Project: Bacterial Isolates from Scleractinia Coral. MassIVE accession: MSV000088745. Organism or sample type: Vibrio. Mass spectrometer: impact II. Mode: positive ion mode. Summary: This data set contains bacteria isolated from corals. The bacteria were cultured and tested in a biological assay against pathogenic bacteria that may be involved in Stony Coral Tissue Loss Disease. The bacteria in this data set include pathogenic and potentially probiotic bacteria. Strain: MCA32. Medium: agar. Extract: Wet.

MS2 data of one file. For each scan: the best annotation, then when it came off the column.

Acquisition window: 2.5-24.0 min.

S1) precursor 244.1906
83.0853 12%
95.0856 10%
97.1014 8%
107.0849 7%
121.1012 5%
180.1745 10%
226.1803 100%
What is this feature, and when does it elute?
Ion C13H26NO3+, likely [M+H]+ of C13H25NO3; structure open. Class: Fatty Acyls. Estimated probability 0.94. Retention time: 8.7 min.
Chance of each structure for C13H25NO3 [M+H]+: 13-amino-13-oxotridecanoic acid, NC(=O)CCCCCCCCCCCC(=O)O (in silico), p=0.21 | not listed, p=0.79
Peaks: m/z 83.0853 C6H11+ | m/z 95.0856 C7H11+ | m/z 97.1014 C7H13+ | m/z 107.0849 C8H11+ | m/z 121.1012 C9H13+ | m/z 180.1745 C12H22N+ (loss of CH2O2 + H2O) | m/z 226.1803 C13H24NO2+ (loss of H2O)

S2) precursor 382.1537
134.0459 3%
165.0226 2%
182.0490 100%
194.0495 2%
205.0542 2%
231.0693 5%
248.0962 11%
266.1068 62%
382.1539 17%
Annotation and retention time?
Ion C16H24N5O4S+, likely [M+H]+ of C16H23N5O4S; structure open. Class: Purine nucleosides. Estimated probability 0.93. Retention time: 6.7 min.
Chance of each structure for C16H23N5O4S [M+H]+: CSc1nc(NCC=C(C)CO)c2ncn(C3CC(O)C(CO)O3)c2n1 (in silico), p=0.20 | not listed, p=0.80
Peaks: m/z 248.0962 C11H14N5S+ | m/z 266.1068 C11H16N5OS+ | m/z 382.1539 C16H24N5O4S+ (precursor)

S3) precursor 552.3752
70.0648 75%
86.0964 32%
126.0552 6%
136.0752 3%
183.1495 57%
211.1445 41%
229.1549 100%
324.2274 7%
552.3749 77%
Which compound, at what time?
Ion C28H50N5O6+, likely [M+H]+ of C28H49N5O6; structure open. Class: Carboxylic acids and derivatives. Estimated probability 0.99. Retention time: 7.6 min.
Chance of each structure for C28H49N5O6 [M+H]+: CC(C)CC(N)C(=O)N1CCCC1C(=O)NC(CC(C)C)C(=O)N1CCCC1C(=O)NC(CC(C)C)C(=O)O, p=0.22 | CCC(C)C(N)C(=O)N1CCCC1C(=O)NC(C(=O)N1CCCC1C(=O)NC(C(=O)O)C(C)CC)C(C)CC (in silico), p=0.14 | not listed, p=0.64
Peaks: m/z 70.0648 C4H8N+ | m/z 86.0964 C5H12N+ | m/z 126.0552 C6H8NO2+ | m/z 183.1495 C10H19N2O+ | m/z 211.1445 C11H19N2O2+ | m/z 229.1549 C11H21N2O3+ | m/z 324.2274 C17H30N3O3+ | m/z 552.3749 C28H50N5O6+ (precursor)

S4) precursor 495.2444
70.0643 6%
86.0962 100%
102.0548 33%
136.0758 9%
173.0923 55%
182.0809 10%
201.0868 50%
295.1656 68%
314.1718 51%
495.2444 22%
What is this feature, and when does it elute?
Ion C23H35N4O8+, likely [M+H]+ of C23H34N4O8; structure open. Class: Polypeptides. Estimated probability 0.99. Retention time: 4.5 min.
Peaks: m/z 70.0643 C4H8N+ | m/z 86.0962 C5H12N+ | m/z 102.0548 C4H8NO2+ | m/z 136.0758 C8H10NO+ | m/z 173.0923 C7H13N2O3+ | m/z 182.0809 C9H12NO3+ | m/z 201.0868 C8H13N2O4+ | m/z 295.1656 C15H23N2O4+ | m/z 314.1718 C14H24N3O5+ | m/z 495.2444 C23H35N4O8+ (precursor)

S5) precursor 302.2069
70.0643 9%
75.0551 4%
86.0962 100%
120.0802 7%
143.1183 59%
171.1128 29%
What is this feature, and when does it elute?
Ion C14H28N3O4+, likely [M+H]+ of C14H27N3O4; structure open. Estimated probability 0.98. Retention time: 5.2 min.
Chance of each structure for C14H27N3O4 [M+H]+: Gly-Ile-Ile, CCC(C)C(NC(=O)C(NC(=O)CN)C(C)CC)C(=O)O, p=0.17 | Gly-Leu-Ile, CCC(C)C(NC(=O)C(CC(C)C)NC(=O)CN)C(=O)O, p=0.05 | Gly-Ile-Leu, CCC(C)C(NC(=O)CN)C(=O)NC(CC(C)C)C(=O)O, p=0.04 | not listed, p=0.74
Peaks: m/z 70.0643 C4H8N+ | m/z 75.0551 C2H7N2O+ | m/z 86.0962 C5H12N+ | m/z 120.0802 C8H10N+ | m/z 143.1183 C7H15N2O+ | m/z 171.1128 C8H15N2O2+

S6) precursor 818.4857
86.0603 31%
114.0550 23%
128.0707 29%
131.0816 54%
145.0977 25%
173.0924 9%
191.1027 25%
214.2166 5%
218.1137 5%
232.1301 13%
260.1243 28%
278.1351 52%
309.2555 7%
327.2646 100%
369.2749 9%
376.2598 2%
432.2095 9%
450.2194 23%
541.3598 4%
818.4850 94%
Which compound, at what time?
Ion C37H68N7O13+, likely [M+H]+ of C37H67N7O13; structure open. Class: Carboxylic acids and derivatives. Estimated probability 0.97. Retention time: 10.5 min.
Chance of each structure for C37H67N7O13 [M+H]+: CC(=O)N(O)CCCC(NC(=O)C(CO)NC(=O)C(CCCN(O)C(C)=O)NC(=O)C(CCCN(O)C(C)=O)NC(=O)CCCCCCCCCC(C)C)C(=O)O (in silico), p=0.11 | CCCCCCCCCCCCC(=O)NC(CCCN(O)C(C)=O)C(=O)NC(CCCN(O)C(C)=O)C(=O)NC(CO)C(=O)NC(CCCN(O)C(C)=O)C(=O)O (in silico), p=0.06 | CCC(C)CCCCCCCCC(=O)NC(CCCN(O)C(C)=O)C(=O)NC(CCCN(O)C(C)=O)C(=O)NC(CO)C(=O)NC(CCCN(O)C(C)=O)C(=O)O (in silico), p=0.03 | not listed, p=0.80
Peaks: m/z 86.0603 C4H8NO+ | m/z 114.0550 C5H8NO2+ | m/z 128.0707 C6H10NO2+ | m/z 131.0816 C5H11N2O2+ | m/z 145.0977 C6H13N2O2+ | m/z 173.0924 C7H13N2O3+ | m/z 191.1027 C7H15N2O4+ | m/z 214.2166 C13H28NO+ | m/z 218.1137 C8H16N3O4+ | m/z 260.1243 C10H18N3O5+ | m/z 327.2646 C18H35N2O3+ | m/z 432.2095 C17H30N5O8+ | m/z 818.4850 C37H68N7O13+ (precursor)

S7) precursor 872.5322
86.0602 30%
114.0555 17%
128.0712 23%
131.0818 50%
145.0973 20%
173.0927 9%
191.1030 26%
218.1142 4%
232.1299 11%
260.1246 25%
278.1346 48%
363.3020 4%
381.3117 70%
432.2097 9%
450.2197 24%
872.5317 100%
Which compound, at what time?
Composition C41H74N7O13+; not identified further. Estimated probability 0.92. Retention time: 12.1 min.
Peaks: m/z 86.0602 C4H8NO+ | m/z 114.0555 C5H8NO2+ | m/z 128.0712 C6H10NO2+ | m/z 131.0818 C5H11N2O2+ | m/z 145.0973 C6H13N2O2+ | m/z 173.0927 C7H13N2O3+ | m/z 278.1346 C10H20N3O6+ | m/z 363.3020 C22H39N2O2+ | m/z 381.3117 C22H41N2O3+ | m/z 432.2097 C17H30N5O8+ | m/z 872.5317 C41H74N7O13+ (precursor)

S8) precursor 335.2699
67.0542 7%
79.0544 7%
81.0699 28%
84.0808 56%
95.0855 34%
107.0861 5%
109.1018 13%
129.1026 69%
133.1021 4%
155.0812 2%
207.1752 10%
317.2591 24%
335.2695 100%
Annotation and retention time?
Composition C20H35N2O2+; not identified further. Class: Carboxylic acids and derivatives. Estimated probability 0.99. Retention time: 13.0 min.
Peaks: m/z 67.0542 C5H7+ | m/z 79.0544 C6H7+ | m/z 81.0699 C6H9+ | m/z 84.0808 C5H10N+ | m/z 95.0855 C7H11+ | m/z 107.0861 C8H11+ | m/z 109.1018 C8H13+ | m/z 129.1026 C6H13N2O+ | m/z 133.1021 C10H13+ | m/z 207.1752 C14H23O+ | m/z 317.2591 C20H33N2O+ (loss of H2O) | m/z 335.2695 C20H35N2O2+ (precursor)
